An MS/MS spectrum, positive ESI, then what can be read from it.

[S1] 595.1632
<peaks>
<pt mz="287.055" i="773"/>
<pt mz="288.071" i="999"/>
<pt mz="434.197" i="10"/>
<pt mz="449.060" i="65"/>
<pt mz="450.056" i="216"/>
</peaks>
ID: Composition C27H31O15+; not identified further. Class: Flavonoids.

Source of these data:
Instrument: LTQ-FT
